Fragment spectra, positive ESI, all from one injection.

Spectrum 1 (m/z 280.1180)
[121.065,100] C8H9O+
[135.081,23] C9H11O+
[111.081,21] C7H11O+
[115.076,18] C6H11O2+
[220.097,16] C12H14NO3+ (C2H4O2 lost)
[191.071,15] C11H11O3+ (C3H7NO2 lost)
[177.091,14] C11H13O2+
[262.107,13] C14H16NO4+ (H2O lost)
[221.081,13] C12H13O4+ (C2H5NO lost)
[179.070,13] C10H11O3+
[163.075,12] C10H11O2+
[93.071,12] C7H9+
[232.097,12] C13H14NO3+ (CH4O2 lost)
[280.119,11] precursor
[109.065,11] C7H9O+
[131.050,11] C9H7O+
[202.086,10] C12H12NO2+ (C2H6O3 lost)
[86.061,10] C4H8NO+
[101.060,10] C5H9O2+
[122.068,10]
[135.045,9] C8H7O2+
[190.086,9] C11H12NO2+ (C3H6O3 lost)
Interpretation: Best ion formula, uncertain: C14H18NO5+. Another ion of the same compound would help confirm this. Estimated probability 0.71. RT 298 s.

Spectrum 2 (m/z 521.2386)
[209.118,100] C12H17O3+
[135.081,53] C9H11O+
[173.096,24] C12H13O+
[233.117,19] C14H17O3+
[210.121,14]
[317.139,11] C18H21O5+
[85.029,11] C4H5O2+
[251.128,9] C14H19O4+
[243.102,7] C15H15O3+
[259.060,7] C14H11O5+
[275.127,7] C16H19O4+
[255.102,6] C16H15O3+
[191.107,6] C12H15O2+
[97.029,5] C5H5O2+
[133.065,5] C9H9O+
[159.080,5] C11H11O+
[136.084,5]
[217.050,4] C12H9O4+
[353.160,4]
[215.107,4]
[151.039,4]
[380.150,4]
Interpretation: Ion C27H37O10+, likely [M+H]+ of C27H36O10; structure open. Estimated probability 0.92. RT 298 s.

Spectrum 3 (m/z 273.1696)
[129.055,100] C6H9O3+
[141.091,88] C8H13O2+
[155.070,59] C8H11O3+
[201.112,55] C10H17O4+ (C4H8O lost)
[73.066,53] C4H9O+
[127.076,36] C7H11O2+
[101.060,36] C5H9O2+
[111.044,35] C6H7O2+
[183.066,27]
[183.102,21] C10H15O3+ (C4H10O2 lost)
[229.143,16] C12H21O4+ (C2H4O lost)
[115.039,13] C5H7O3+
[85.029,12] C4H5O2+
[101.024,10] C4H5O3+
[217.050,9]
[142.095,9]
[273.169,8] precursor
[130.058,7]
[87.045,6] C4H7O2+
[202.116,6]
[83.050,6] C5H7O+
[156.074,6]
Interpretation: Formula C14H24O5 ([M+H]+), rings plus double bonds: 3. No structure assigned. RT 299 s.

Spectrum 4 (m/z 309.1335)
[121.065,100] C8H9O+
[189.076,30] C8H13O5+
[73.066,16] C4H9O+
[122.069,9]
[183.065,7] C9H11O4+
[291.123,6] C16H19O5+ (H2O lost)
[171.065,5] C8H11O4+
[155.070,5] C8H11O3+
[101.060,5] C5H9O2+
[91.055,5] C7H7+
[239.053,5]
[59.050,4] C3H7O+
[273.134,3]
[89.024,3]
[201.076,3]
[190.080,3]
[129.055,2]
[83.050,2]
[165.091,2]
[181.086,2]
Interpretation: Formula only (level 4): C16H20O6, [M+H]+. RT 301 s.

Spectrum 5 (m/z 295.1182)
[105.071,100] C8H9+
[277.107,21] C15H17O5+ (H2O lost)
[255.120,12]
[261.133,11]
[135.081,9] C9H11O+
[106.074,9]
[163.075,7] C10H11O2+
[57.035,6] C3H5O+
[203.071,6] C12H11O3+ (C3H8O3 lost)
[191.055,6] C7H11O6+
[155.068,5]
[278.111,5]
[107.086,4]
[117.055,4]
[71.087,4]
[89.024,4]
[120.081,3]
[101.060,3]
[105.001,3]
[181.086,3]
[143.071,3]
[73.066,3]
Interpretation: C15H19O6+ fits the precursor and fragments; [M+H]+ of C15H18O6. Structure not assigned. RT 302 s.

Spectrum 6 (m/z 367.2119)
[285.185,100] C19H25O2+ (CH6O4 lost)
[331.191,64] C20H27O4+ (2 H2O lost)
[313.180,60] C20H25O3+ (3 H2O lost)
[117.055,54] C5H9O3+
[101.060,42] C5H9O2+
[73.066,40] C4H9O+
[107.050,39] C7H7O+
[241.195,32] C18H25+
[121.065,28] C8H9O+
[303.196,24] C19H27O3+ (CH2O2 + H2O lost)
[349.202,22] C20H29O5+ (H2O lost)
[321.208,21] C19H29O4+ (CH2O2 lost)
[286.188,20]
[225.128,19]
[257.190,19] C18H25O+
[115.076,18] C6H11O2+
[165.091,18] C10H13O2+
[121.101,15] C9H13+
[332.193,14]
[191.108,14] C12H15O2+
[129.055,13] C6H9O3+
[105.071,13] C8H9+
Interpretation: Ion C20H31O6+, likely [M+H]+ of C20H30O6; structure open. Estimated probability 0.84. RT 304 s.
Structure candidates for C20H30O6 [M+H]+, most likely first: 0.04 CC1(C(=O)O)CCCC2(C)C1C(C(=O)O)C13CC(CO)C(O)(CCC21)C3; 0.04 Chaparrolide, CC1CC(O)C(O)C2(C)C1CC1OC(=O)CC3C(C)C(O)C(=O)C2C13C; 0.04 CC1(C(=O)O)CCCC2(C)C1CCC13CC(CC(O)C12)C(O)(CO)C3=O; 0.88 something else

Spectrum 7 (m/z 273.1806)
[114.092,100] C6H12NO+
[86.097,59] C5H12N+
[132.102,43] C6H14NO2+
[129.055,33] C6H9O3+
[141.091,30] C8H13O2+
[72.082,29] C4H10N+
[142.086,23] C7H12NO2+
[101.060,19] C5H9O2+
[73.066,17] C4H9O+
[201.112,17] C10H17O4+ (C3H8N2 lost)
[127.076,12] C7H11O2+
[111.045,12] C6H7O2+
[155.070,11] C8H11O3+
[128.107,10] C7H14NO+
[115.095,8]
[183.102,6] C10H15O3+ (C3H10N2O lost)
[229.143,5] C12H21O4+ (CH4N2 lost)
[183.066,5]
[101.024,4] C4H5O3+
[85.029,4]
[87.101,3]
[83.050,3]
Interpretation: Ion C13H25N2O4+, likely [M+H]+ of C13H24N2O4; structure open. Class: Carboxylic acids and derivatives. Estimated probability 0.91. RT 305 s.

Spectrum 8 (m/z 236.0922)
[162.055,100] C9H8NO2+ (C3H6O2 lost)
[190.050,13] C10H8NO3+ (C2H6O lost)
[163.059,11]
[189.091,3]
[236.091,2] precursor
[107.050,2]
Interpretation: Ion C12H14NO4+, likely [M+H]+ of C12H13NO4; structure open. Estimated probability 0.92. RT 306 s.
Structure candidates for C12H13NO4 [M+H]+, most likely first: 0.11 CCOC(=O)CC1C(=O)Nc2ccc(O)cc21 (in silico); 0.89 something else

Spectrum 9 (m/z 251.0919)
[121.029,100] C7H5O2+
[105.071,97] C8H9+
[151.039,82] C8H7O3+
[115.076,62] C6H11O2+
[107.050,56] C7H7O+
[163.075,55] C10H11O2+ (C3H4O3 lost)
[251.089,48]
[73.066,43] C4H9O+
[211.144,42]
[107.086,33] C8H11+
[131.071,33] C6H11O3+
[135.081,33] C9H11O+
[180.102,27]
[117.055,17] C5H9O3+
[179.070,15] C10H11O3+ (C3H4O2 lost)
[177.055,15] C10H9O3+ (C3H6O2 lost)
[189.091,15] C12H13O2+ (CH2O3 lost)
[204.066,14]
[179.034,14] C9H7O4+ (C4H8O lost)
[121.065,14] C8H9O+
[150.092,14]
[101.061,13] C5H9O2+
Interpretation: Level 4: C13H14O5 | [M+H]+. RT 312 s.

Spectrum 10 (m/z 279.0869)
[121.065,100] C8H9O+
[191.034,41] C10H7O4+ (C4H8O2 lost)
[135.081,31] C9H11O+
[193.050,30] C10H9O4+ (C4H6O2 lost)
[235.060,24] C12H11O5+ (C2H4O lost)
[191.070,22] C11H11O3+ (C3H4O3 lost)
[163.039,20] C9H7O3+
[115.076,18] C6H11O2+
[100.076,17]
[163.075,11] C10H11O2+
[101.060,6] C5H9O2+
[69.035,5] C4H5O+
[192.038,5]
[135.045,4] C8H7O2+
[236.064,4]
[73.066,4]
[263.128,4]
[279.090,3] precursor
[194.054,3]
[149.024,3]
[209.080,3]
[122.069,3]
Interpretation: Best formula C14H14O6 as [M+H]+; not identified further. RT 316 s.

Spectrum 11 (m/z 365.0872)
[165.091,100] C10H13O2+
[164.083,45] C10H12O2+•
[315.050,30] C16H11O7+ (CH6O2 lost)
[291.050,27] C14H11O7+ (C3H6O2 lost)
[181.086,22] C10H13O3+
[139.076,21] C8H11O2+
[166.095,20]
[121.065,16] C8H9O+
[105.070,14] C8H9+
[305.066,13] C15H13O7+ (C2H4O2 lost)
[109.029,12] C6H5O2+
[271.024,11]
[101.061,11] C5H9O2+
[301.144,10]
[265.072,8] C13H13O6+
[163.075,8] C10H11O2+
[247.024,7] C12H7O6+
[115.076,7] C6H11O2+
[129.055,7] C6H9O3+
[136.089,7]
[135.081,7] C9H11O+
[182.092,7]
Interpretation: Best ion formula, uncertain: C17H17O9+. Another ion of the same compound would help confirm this. Estimated probability 0.55. RT 318 s.

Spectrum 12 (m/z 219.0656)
[219.065,100] precursor
[177.019,93] C9H5O4+ (C3H6 lost)
[163.039,58] C9H7O3+ (C3H4O lost)
[191.034,43] C10H7O4+ (C2H4 lost)
[205.159,37]
[163.075,36] C10H11O2+ (C2O2 lost)
[191.070,23] C11H11O3+ (CO lost)
[121.029,17] C7H5O2+ (C5H6O2 lost)
[165.031,16]
[156.026,14]
[101.060,13]
[159.117,11]
[178.022,11]
[73.066,10]
[201.055,10] C12H9O3+ (H2O lost)
[91.055,8] C7H7+
[161.133,8]
[164.043,6]
[203.144,5]
[192.038,5]
[172.076,5]
[173.060,4] C11H9O2+ (CH2O2 lost)
Interpretation: Ion formula C12H11O4+; adduct and structure open. Estimated probability 0.99. RT 325 s.

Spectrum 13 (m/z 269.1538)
[269.154,100] precursor
[241.159,40] C17H21O+ (CO lost)
[223.148,37] C17H19+ (CH2O2 lost)
[105.071,17] C8H9+
[155.071,14]
[83.050,14] C5H7O+
[183.117,13] C14H15+ (C4H6O2 lost)
[136.062,12]
[181.102,11] C14H13+ (C4H8O2 lost)
[86.097,10]
[121.065,10] C8H9O+
[225.164,10] C17H21+ (CO2 lost)
[227.140,9]
[81.071,9] C6H9+
[195.117,9] C15H15+ (C3H6O2 lost)
[101.061,9] C5H9O2+
[251.143,8] C18H19O+ (H2O lost)
[224.151,8]
[73.066,7] C4H9O+
[213.164,7] C16H21+ (C2O2 lost)
[242.162,7]
[111.045,7] C6H7O2+
Interpretation: Level 4: C18H21O2+. RT 328 s.

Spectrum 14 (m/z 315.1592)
[269.154,100] C18H21O2+ (CH2O2 lost)
[241.159,52] C17H21O+ (C2H2O3 lost)
[270.157,21]
[287.164,15] C18H23O3+ (CO lost)
[242.162,11]
[251.143,6] C18H19O+ (CH2O2 + H2O lost)
[223.148,5] C17H19+ (C2H4O4 lost)
[213.164,5] C16H21+
[101.060,3]
[183.117,3]
[288.167,3]
[225.164,3]
[227.107,3]
[213.128,3]
[199.112,3]
[115.076,3]
[241.124,2]
[273.039,2]
[181.101,2]
[271.160,2]
Interpretation: Ion formula C19H23O4+; adduct and structure open. Estimated probability 1.00. RT 328 s.

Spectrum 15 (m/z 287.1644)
[225.164,100] C17H21+ (CH2O3 lost)
[241.159,39] C17H21O+ (CH2O2 lost)
[269.154,34] C18H21O2+ (H2O lost)
[226.167,20]
[223.148,13] C17H19+ (CH2O2 + H2O lost)
[183.117,12] C14H15+
[101.060,8] C5H9O2+
[73.066,8] C4H9O+
[105.071,8] C8H9+
[270.157,8]
[242.162,8]
[243.138,7] C16H19O2+ (C2H4O lost)
[213.128,6] C15H17O+ (C3H6O2 lost)
[181.101,6] C14H13+
[197.133,5] C15H17+ (C3H6O3 lost)
[287.165,5] precursor
[69.071,5] C5H9+
[195.117,5] C15H15+ (C3H8O3 lost)
[155.070,5] C8H11O3+
[81.071,4] C6H9+
[143.085,4] C11H11+
[101.024,3]
Interpretation: Ion formula C18H23O3+; adduct and structure open. Estimated probability 0.99. Co-elutes with scan 14, which gives this ion as a fragment: possibly formed in the source. RT 328 s.

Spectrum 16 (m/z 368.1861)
[101.060,100] C5H9O2+
[115.076,58] C6H11O2+
[73.066,48] C4H9O+
[225.128,33] C16H17O+
[368.183,31] precursor
[121.065,25] C8H9O+
[197.133,17] C15H17+
[350.176,14] C22H24NO3+ (H2O lost)
[107.050,12] C7H7O+
[208.072,11]
[105.071,11] C8H9+
[226.134,11]
[179.034,10] C9H7O4+
[135.044,9] C8H7O2+
[220.061,7] C11H10NO4+
[117.055,7] C5H9O3+
[102.064,7]
[55.055,7] C4H7+
[109.065,7] C7H9O+
[253.123,7] C17H17O2+
[207.117,6] C16H15+
[86.097,6] C5H12N+
Interpretation: Level 4: C22H25NO4 | [M+H]+. RT 331 s.

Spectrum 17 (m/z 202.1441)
[86.097,100] C5H12N+
[132.102,72] C6H14NO2+ (C4H6O lost)
[129.055,26] C6H9O3+ (C4H11N lost)
[141.091,18] C8H13O2+ (C2H7NO lost)
[71.050,17] C4H7O+
[111.044,15] C6H7O2+ (C4H13NO lost)
[101.060,14] C5H9O2+
[73.066,11] C4H9O+
[101.024,10] C4H5O3+
[156.138,9] C9H18NO+ (CH2O2 lost)
[83.050,6] C5H7O+
[87.100,6]
[144.081,5]
[133.106,5]
[160.133,2]
[130.058,2]
Interpretation: Ion C10H20NO3+, likely [M+H]+ of C10H19NO3; structure open. Estimated probability 0.94. RT 334 s.

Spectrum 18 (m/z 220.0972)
[160.076,100] C10H10NO+ (C2H4O2 lost)
[178.087,30] C10H12NO2+ (C2H2O lost)
[205.159,12]
[161.079,11]
[121.029,10] C7H5O2+ (C5H9NO lost)
[101.060,7] C5H9O2+
[109.029,7] C6H5O2+
[159.117,6]
[161.133,5]
[132.081,5] C9H10N+ (C3H4O3 lost)
[179.090,4]
[91.055,3]
[132.045,3]
[73.066,3]
[119.086,3]
[203.144,3]
[71.087,2]
Interpretation: Ion formula C12H14NO3+; adduct and structure open. Estimated probability 1.00. RT 338 s.

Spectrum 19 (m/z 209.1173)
[135.081,100] C9H11O+ (C3H6O2 lost)
[209.117,21] precursor
[136.084,10]
[86.097,8]
[107.050,5] C7H7O+
[70.066,3]
[83.050,3]
[165.127,3]
[207.100,2]
[121.102,2]
[151.076,2]
Interpretation: Ion formula C12H17O3+; adduct and structure open. Estimated probability 0.99. RT 339 s.

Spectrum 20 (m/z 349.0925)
[281.029,100] C12H9O8+ (C5H8 lost)
[331.081,50] C17H15O7+ (H2O lost)
[101.060,47] C5H9O2+
[245.094,46]
[115.076,45] C6H11O2+
[113.060,45] C6H9O2+
[349.091,41] precursor
[305.066,40] C15H13O7+ (C2H4O lost)
[289.034,35] C14H9O7+ (C3H8O lost)
[263.018,30] C12H7O7+ (C5H10O lost)
[105.071,24] C8H9+
[233.045,21] C12H9O5+
[139.076,21] C8H11O2+
[303.050,21] C15H11O7+ (C2H6O lost)
[181.086,20] C10H13O3+
[183.066,20] C9H11O4+
[121.065,20] C8H9O+
[289.071,19] C15H13O6+ (C2H4O2 lost)
[155.071,19] C8H11O3+
[313.071,15] C17H13O6+ (2 H2O lost)
[73.066,15] C4H9O+
[282.033,14]
Interpretation: C17H17O8+ fits the precursor and fragments; [M+H]+ of C17H16O8. Structure not assigned. RT 341 s.

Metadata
Source: Fusarium fujikuroi
MS platform: Q Exactive
Study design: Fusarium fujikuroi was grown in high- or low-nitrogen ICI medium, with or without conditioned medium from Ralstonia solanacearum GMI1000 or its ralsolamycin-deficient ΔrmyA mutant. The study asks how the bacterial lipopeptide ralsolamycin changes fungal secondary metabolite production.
Medium: low-nitrogen ICI medium (6 mM NH4NO3)
Treatment: unconditioned medium control
Material: culture extract
Title: Fusarium
